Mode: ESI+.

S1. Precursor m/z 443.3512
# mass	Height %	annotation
55.0546	17	C4H7+
57.0703	18	C4H9+
69.0703	35	C5H9+
71.0857	24	C5H11+
81.0699	39	C6H9+
83.0858	26	C6H11+
95.0854	44	C7H11+
97.1011	14	C7H13+
107.0855	18	C8H11+
109.1011	27	C8H13+
119.0853	16	C9H11+
121.1008	17	C9H13+
145.1008	20	C11H13+
147.1168	18	C11H15+
159.1166	20	C12H15+
173.0960	21	C12H13O+
191.1068	17	C12H15O2+
343.2986	46	C24H39O+
397.3474	20
407.3315	24	C29H43O+ (2 H2O lost)
425.3416	100	C29H45O2+ (H2O lost)
443.3530	80	C29H47O3+ (precursor)
Interpretation: Ion formula C29H47O3+; adduct and structure open. Likely class: Steroids and steroid derivatives. RT 482 s.
Possible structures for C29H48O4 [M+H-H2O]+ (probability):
  CCC(CCC(C)C1CCC2(O)C3=CC(=O)C4(O)CC(O)CCC4(C)C3CCC12C)C(C)C, p=20%
  something else, p=80%

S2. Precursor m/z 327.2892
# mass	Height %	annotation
57.0339	19	C3H5O+
57.0703	69	C4H9+
67.0545	9	C5H7+
69.0702	14	C5H9+
71.0857	61	C5H11+
81.0699	24	C6H9+
83.0855	18	C6H11+
85.0965	8
85.1012	30	C6H13+
89.0596	8
93.0695	6	C7H9+
95.0852	43	C7H11+
95.8706	7
97.1011	13	C7H13+
109.1012	22	C8H13+
114.9775	7
250.0542	7
327.2890	100	C20H39O3+ (precursor)
Interpretation: Ion formula C20H39O3+; adduct and structure open. RT 484 s.

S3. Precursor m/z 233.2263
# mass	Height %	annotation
55.0546	9	C4H7+
57.0704	5	C4H9+
67.0546	17	C5H7+
69.0701	14	C5H9+
79.0543	15	C6H7+
81.0699	39	C6H9+
83.0854	12	C6H11+
93.0698	30	C7H9+
95.0853	37	C7H11+
97.1009	5	C7H13+
107.0854	43	C8H11+
109.1011	20	C8H13+
121.1010	52	C9H13+
123.1165	10	C9H15+
135.1166	47	C10H15+ (C7H14 lost)
137.1323	8	C10H17+ (C7H12 lost)
149.1324	43	C11H17+ (C6H12 lost)
151.1483	9	C11H19+ (C6H10 lost)
163.1478	30	C12H19+ (C5H10 lost)
177.1634	16	C13H21+ (C4H8 lost)
191.1788	8	C14H23+ (C3H6 lost)
233.2260	100	C17H29+ (precursor)
Interpretation: Ion formula C17H29+; adduct and structure open. RT 484 s.

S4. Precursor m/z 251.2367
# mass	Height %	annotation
55.0547	24	C4H7+
57.0703	17	C4H9+
67.0545	24	C5H7+
69.0701	56	C5H9+
81.0699	55	C6H9+
83.0856	56	C6H11+
93.0699	21	C7H9+
95.0854	63	C7H11+
97.1011	51	C7H13+
107.0853	25	C8H11+
109.1010	27	C8H13+
111.1166	17	C8H15+
121.1011	39	C9H13+
123.1166	11	C9H15+
135.1164	35	C10H15+
137.1327	13	C10H17+
149.1324	28	C11H17+
163.1481	14	C12H19+ (C5H12O lost)
177.1635	14	C13H21+ (C4H10O lost)
195.1165	10
233.2261	55	C17H29+ (H2O lost)
251.2366	100	C17H31O+ (precursor)
Interpretation: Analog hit: FA 18:1 | [M+H-H2O]+ | delta -14.0157 | -CH2. (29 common, 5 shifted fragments) Ion formula C17H31O+. RT 485 s.

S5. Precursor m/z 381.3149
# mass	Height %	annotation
57.0703	13	C4H9+
69.0701	19	C5H9+
71.0857	10	C5H11+
83.0856	18	C6H11+
97.1011	20	C7H13+
157.1010	12	C12H13+
183.1167	9	C14H15+
195.1166	22	C15H15+
197.1322	22	C15H17+
209.1322	62	C16H17+
211.1479	21	C16H19+
213.1272	24	C15H17O+
215.1430	23	C15H19O+
223.1478	26	C17H19+
227.1428	100	C16H19O+
229.1585	14	C16H21O+
237.1636	22	C18H21+
241.1584	31	C17H21O+
251.1792	25	C19H23+
255.1742	16	C18H23O+
363.3042	80	C27H39+ (H2O lost)
381.3150	45	C27H41O+ (precursor)
Interpretation: Ion formula C27H41O+; adduct and structure open. RT 487 s.

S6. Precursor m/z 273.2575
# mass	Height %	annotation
57.0702	7	C4H9+
67.0545	13	C5H7+
79.0544	11	C6H7+
81.0700	19	C6H9+
83.0855	7	C6H11+
91.0542	12	C7H7+
93.0699	18	C7H9+
95.0855	24	C7H11+
105.0697	10	C8H9+
107.0855	15	C8H11+
109.1012	11	C8H13+
119.0855	17	C9H11+
121.1010	29	C9H13+
133.1010	28	C10H13+
135.1167	14	C10H15+
147.1166	19	C11H15+
161.1324	36	C12H17+
175.1479	27	C13H19+ (C7H14 lost)
177.1636	8	C13H21+ (C7H12 lost)
189.1637	8	C14H21+ (C6H12 lost)
191.1792	15	C14H23+ (C6H10 lost)
273.2574	100	C20H33+ (precursor)
Interpretation: Ion formula C20H33+; adduct and structure open. RT 488 s.

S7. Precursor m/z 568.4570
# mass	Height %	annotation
57.0703	6	C4H9+
58.0287	6	C2H4NO+
81.0699	19	C6H9+
84.0805	8	C5H10N+
102.0912	45	C5H12NO+
123.1163	49	C9H15+
195.8509	7
227.2449	8
311.2938	52	C20H39O2+
368.3519	100	C23H46NO2+
409.9638	7
568.4550	16	C33H62NO6+ (precursor)
Interpretation: Ion formula C33H62NO6+; adduct and structure open. Likely class: Fatty Acyls. RT 489 s.

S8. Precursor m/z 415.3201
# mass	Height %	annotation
55.0546	4
69.0701	6	C5H9+
69.8925	4
81.0701	9	C6H9+
83.0860	5	C6H11+
93.0698	7	C7H9+
95.0857	5	C7H11+
109.1016	5	C8H13+
119.0854	100	C9H11+
121.8472	4
159.9587	5
171.0793	5	C12H11O+
187.1474	4	C14H19+
379.3008	11
381.3961	5
397.3097	16	C27H41O2+ (H2O lost)
407.6681	4
413.2402	5
415.3185	8	C27H43O3+ (precursor)
Interpretation: Ion formula C27H43O3+; adduct and structure open. Likely class: Steroids and steroid derivatives. RT 490 s.

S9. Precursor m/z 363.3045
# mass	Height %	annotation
67.0545	5	C5H7+
69.0703	8	C5H9+
71.0860	4	C5H11+
81.0703	10	C6H9+
83.0856	4	C6H11+
95.0858	8	C7H11+
97.1015	5	C7H13+
109.1015	8	C8H13+
157.1012	16	C12H13+
159.1173	3	C12H15+
163.1908	3
183.1179	6
195.1174	10	C15H15+
197.1328	4	C15H17+
209.1331	13	C16H17+
211.1481	6	C16H19+
217.1569	3
223.1492	10
237.1642	5	C18H21+
250.1737	8
273.0187	3
363.3059	100	C27H39+ (precursor)
Interpretation: Ion formula C27H39+; adduct and structure open. RT 491 s.

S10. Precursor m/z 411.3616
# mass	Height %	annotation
57.0703	26	C4H9+
69.0702	36	C5H9+
71.0857	21	C5H11+
81.0699	32	C6H9+
83.0856	23	C6H11+
95.0855	26	C7H11+
97.1009	20	C7H13+
145.1011	21	C11H13+
157.1012	37	C12H13+
159.1168	30	C12H15+
171.1168	18	C13H15+
173.1324	18	C13H17+
185.1319	34	C14H17+
197.1327	31	C15H17+
199.1482	35	C15H19+
211.1483	39	C16H19+
213.1633	28	C16H21+
225.1640	32	C17H21+
239.1793	26	C18H23+
253.1946	27	C19H25+
393.3513	100	C29H45+ (H2O lost)
411.3623	88	C29H47O+ (precursor)
Interpretation: Ion formula C29H47O+; adduct and structure open. RT 493 s.

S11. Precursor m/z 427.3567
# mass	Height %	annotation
57.0703	20	C4H9+
69.0701	31	C5H9+
71.0857	19	C5H11+
81.0700	13	C6H9+
83.0856	16	C6H11+
85.1012	14	C6H13+
93.0698	13	C7H9+
95.0854	20	C7H11+
97.1011	19	C7H13+
105.0698	41	C8H9+
107.0855	14	C8H11+
109.1012	13	C8H13+
119.0854	20	C9H11+
131.0854	38	C10H11+
155.0853	34	C12H11+
157.1010	21	C12H13+
209.1323	13	C16H17+
227.1429	15	C16H19O+
317.2837	15	C22H37O+
391.3353	17	C29H43+ (2 H2O lost)
409.3461	100	C29H45O+ (H2O lost)
427.3568	38	C29H47O2+ (precursor)
Interpretation: Ion formula C29H47O2+; adduct and structure open. Likely class: Steroids and steroid derivatives. RT 496 s.
Possible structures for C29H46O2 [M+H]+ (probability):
  Stigmast-4-ene-3,6-dione, CCC(CCC(C)C1CCC2C3CC(=O)C4=CC(=O)CCC4(C)C3CCC12C)C(C)C, p=6%
  CC(C)CCCC(C)C1CCC2C3CC=C4C(C)(CCC(O)C45CC5)C3C(=O)CC12C, p=4%
  something else, p=90%

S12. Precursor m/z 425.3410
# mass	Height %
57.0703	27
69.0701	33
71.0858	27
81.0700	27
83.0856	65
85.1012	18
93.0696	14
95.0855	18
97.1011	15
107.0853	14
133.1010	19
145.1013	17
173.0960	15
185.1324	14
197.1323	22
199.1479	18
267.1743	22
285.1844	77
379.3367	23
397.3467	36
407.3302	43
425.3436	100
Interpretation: Not annotated. RT 496 s.

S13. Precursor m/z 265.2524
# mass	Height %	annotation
55.0547	25	C4H7+
57.0703	23	C4H9+
67.0545	24	C5H7+
69.0701	61	C5H9+
71.0858	14	C5H11+
79.0543	9	C6H7+
81.0700	46	C6H9+
83.0856	54	C6H11+
93.0698	18	C7H9+
95.0854	61	C7H11+
97.1011	53	C7H13+
107.0854	17	C8H11+
109.1011	38	C8H13+
111.1167	21	C8H15+
121.1010	37	C9H13+
123.1167	19	C9H15+
135.1167	34	C10H15+
149.1325	24	C11H17+
163.1480	17	C12H19+
177.1636	10	C13H21+ (C5H12O lost)
247.2418	48	C18H31+ (H2O lost)
265.2524	100	C18H33O+ (precursor)
Interpretation: Ion formula C18H33O+; adduct and structure open. RT 502 s.

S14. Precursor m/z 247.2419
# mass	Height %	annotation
55.0546	6	C4H7+
57.0703	7	C4H9+
67.0545	20	C5H7+
69.0701	12	C5H9+
79.0543	13	C6H7+
81.0699	35	C6H9+
83.0856	12	C6H11+
93.0698	31	C7H9+
95.0854	41	C7H11+
97.1010	7	C7H13+
107.0854	35	C8H11+
109.1011	24	C8H13+
121.1010	49	C9H13+
123.1166	12	C9H15+
124.0868	43
135.1166	49	C10H15+
137.1323	7	C10H17+
149.1324	37	C11H17+ (C7H14 lost)
163.1479	24	C12H19+ (C6H12 lost)
177.1635	18	C13H21+ (C5H10 lost)
191.1792	13	C14H23+ (C4H8 lost)
247.2417	100	C18H31+ (precursor)
Interpretation: Ion formula C18H31+; adduct and structure open. RT 503 s.

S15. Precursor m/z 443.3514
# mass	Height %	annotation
55.0547	7	C4H7+
57.0703	16	C4H9+
69.0702	21	C5H9+
71.0858	11	C5H11+
81.0699	100	C6H9+
83.0856	16	C6H11+
85.1012	11	C6H13+
93.0698	10	C7H9+
95.0854	18	C7H11+
97.1010	13	C7H13+
105.0697	8	C8H9+
107.0854	16	C8H11+
109.1011	10	C8H13+
111.1167	10	C8H15+
119.0854	8	C9H11+
159.1169	7	C12H15+
171.1167	7	C13H15+
185.1325	10	C14H17+
261.1488	8	C16H21O3+
407.3307	8	C29H43O+ (2 H2O lost)
425.3416	31	C29H45O2+ (H2O lost)
443.3519	40	C29H47O3+ (precursor)
Interpretation: Likely formula C29H46O3 ([M+H]+, ion C29H47O3+). RT 505 s.

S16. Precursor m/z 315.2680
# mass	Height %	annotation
57.0703	35	C4H9+
69.0701	42	C5H9+
71.0858	45	C5H11+
81.0336	33	C5H5O+
81.0699	22	C6H9+
83.0856	13	C6H11+
85.1012	29	C6H13+
95.0491	23	C6H7O+
95.0857	20	C7H11+
97.1012	21	C7H13+
109.0648	39	C7H9O+
109.1011	19	C8H13+
111.1168	15	C8H15+
119.0854	11	C9H11+
121.0649	17	C8H9O+
133.0644	18	C9H9O+
147.0803	62	C10H11O+
161.0961	21	C11H13O+
175.1117	69	C12H15O+
199.1479	13	C15H19+
203.1430	13	C14H19O+
315.2678	100	C22H35O+ (precursor)
Interpretation: Ion formula probably C22H35O+. RT 508 s.

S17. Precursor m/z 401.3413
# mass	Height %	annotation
69.0702	9	C5H9+
71.0857	8	C5H11+
81.0700	7	C6H9+
83.0854	7	C6H11+
95.0854	14	C7H11+
105.0697	7	C8H9+
107.0856	7	C8H11+
109.1012	14	C8H13+
121.1010	9	C9H13+
133.1010	20	C10H13+
135.1164	10	C10H15+
146.0271	31
147.1169	8	C11H15+
157.1015	18	C12H13+
159.1168	10	C12H15+
163.1116	8	C11H15O+
275.2362	14	C19H31O+
289.2517	7	C20H33O+
365.3197	25	C27H41+ (2 H2O lost)
383.3304	100	C27H43O+ (H2O lost)
384.2933	13
401.3439	29	C27H45O2+ (precursor)
Interpretation: Likely formula C27H44O2 ([M+H]+, ion C27H45O2+). RT 509 s.
Possible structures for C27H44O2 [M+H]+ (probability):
  cholesta-5,7-dien-3beta,25-diol, CC(CCCC(C)(C)O)C1CCC2C3=CC=C4CC(O)CCC4(C)C3CCC21C, p=5%
  alfacalcidol, C=C1C(=CC=C2CCCC3(C)C2CCC3C(C)CCCC(C)C)CC(O)CC1O, p=4%
  CC(C)CCCC(C)C1CCC2C3=C(C(=O)CC21C)C1(C)CCC(O)CC1CC3, p=4%
  something else, p=87%

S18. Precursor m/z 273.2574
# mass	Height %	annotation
57.0703	7	C4H9+
67.0545	9	C5H7+
81.0699	17	C6H9+
91.0541	9	C7H7+
93.0699	12	C7H9+
95.0854	19	C7H11+
105.0698	15	C8H9+
107.0854	11	C8H11+
109.1011	11	C8H13+
119.0854	20	C9H11+
121.1011	24	C9H13+
133.1009	27	C10H13+
135.1166	14	C10H15+
147.1167	22	C11H15+
149.1325	8	C11H17+
161.1323	23	C12H17+
175.1480	21	C13H19+ (C7H14 lost)
177.1637	10	C13H21+ (C7H12 lost)
189.1639	12	C14H21+ (C6H12 lost)
191.1790	10	C14H23+ (C6H10 lost)
203.1792	7	C15H23+ (C5H10 lost)
273.2573	100	C20H33+ (precursor)
Interpretation: Ion formula C20H33+; adduct and structure open. RT 513 s.

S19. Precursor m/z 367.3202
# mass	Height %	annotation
55.0547	23	C4H7+
57.0339	19	C3H5O+
57.0703	25	C4H9+
67.0545	23	C5H7+
69.0701	51	C5H9+
71.0858	17	C5H11+
81.0700	38	C6H9+
83.0856	51	C6H11+
85.1011	9	C6H13+
93.0698	12	C7H9+
95.0854	41	C7H11+
97.1011	36	C7H13+
107.0854	13	C8H11+
109.1011	26	C8H13+
111.1167	15	C8H15+
121.1010	23	C9H13+
123.1168	12	C9H15+
135.1166	25	C10H15+
149.1324	9	C11H17+
275.2734	9	C20H35+ (C3H8O3 lost)
293.2833	21	C20H37O+ (C3H6O2 lost)
367.3202	100	C23H43O3+ (precursor)
Interpretation: Ion formula C23H43O3+; adduct and structure open. RT 515 s.

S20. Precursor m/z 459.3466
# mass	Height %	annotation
69.0701	49	C5H9+
81.0700	16	C6H9+
94.9062	6
97.0647	18	C6H9O+
112.1479	7
115.0757	17	C6H11O2+
125.0596	9	C7H9O2+
143.0706	8	C7H11O3+
343.2626	95	C23H35O2+
355.4223	8
413.3436	11
441.3353	100	C29H45O3+ (H2O lost)
459.3474	71	C29H47O4+ (precursor)
Interpretation: Ion formula C29H47O4+; adduct and structure open. RT 515 s.

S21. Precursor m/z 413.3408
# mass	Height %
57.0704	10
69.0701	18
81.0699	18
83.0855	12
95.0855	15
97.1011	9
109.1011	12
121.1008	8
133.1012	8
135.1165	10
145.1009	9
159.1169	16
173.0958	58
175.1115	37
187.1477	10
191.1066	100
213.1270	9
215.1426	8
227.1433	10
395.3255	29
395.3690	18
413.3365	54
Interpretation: No annotation. RT 516 s.

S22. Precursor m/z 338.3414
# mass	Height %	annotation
55.0546	24	C4H7+
57.0702	55	C4H9+
69.0701	70	C5H9+
71.0856	40	C5H11+
81.0699	47	C6H9+
83.0855	71	C6H11+
85.1011	25	C6H13+
95.0852	48	C7H11+
97.1010	83	C7H13+
107.0853	25	C8H11+
109.1009	33	C8H13+
111.0803	24	C7H11O+
111.1166	38	C8H15+
114.0911	20	C6H12NO+
121.1008	28	C9H13+
123.1164	20	C9H15+
135.1164	50	C10H15+
149.1323	25	C11H17+
163.1480	23	C12H19+
303.3038	38	C22H39+ (H2O + NH3 lost)
321.3145	39	C22H41O+ (NH3 lost)
338.3409	100	C22H44NO+ (precursor)
Interpretation: C22H43NO, seen as [M+H]+: FA 22:1 amide. RT 546 s.

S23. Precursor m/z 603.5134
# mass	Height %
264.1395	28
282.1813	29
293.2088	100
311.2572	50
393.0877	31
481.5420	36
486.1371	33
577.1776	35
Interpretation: Not annotated. RT 568 s.

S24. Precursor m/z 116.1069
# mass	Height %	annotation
73.0702	3
74.0602	12	C3H8NO+ (C3H6 lost)
74.0966	100	C4H12N+ (C2H2O lost)
88.0755	3
99.8753	4
116.1069	95	C6H14NO+ (precursor)
Interpretation: Ion formula C6H14NO+; adduct and structure open. RT 570 s.

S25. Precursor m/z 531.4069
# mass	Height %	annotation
55.0182	3
57.0703	28
69.0701	6
71.0857	23	C5H11+
73.0285	20	C3H5O2+
77.0056	5	C2H5OS+
83.0855	4	C6H11+
85.1011	16	C6H13+
97.1010	8	C7H13+
105.0003	100	C3H5O2S+
111.1166	6	C8H15+
123.0108	6	C3H7O3S+
345.2087	5	C18H33O4S+
Interpretation: C30H58O5S, [M+H]+: C(CCCCCCCCC)CCOC(=O)CCSCCC(=O)OCCCCCCC(O)CCCCC or an isomer (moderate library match). Chain, branch and double-bond positions are not determined. RT 587 s.

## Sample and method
Source given for the study: environmental samples
Mass spectrometer: Q Exactive
Preparation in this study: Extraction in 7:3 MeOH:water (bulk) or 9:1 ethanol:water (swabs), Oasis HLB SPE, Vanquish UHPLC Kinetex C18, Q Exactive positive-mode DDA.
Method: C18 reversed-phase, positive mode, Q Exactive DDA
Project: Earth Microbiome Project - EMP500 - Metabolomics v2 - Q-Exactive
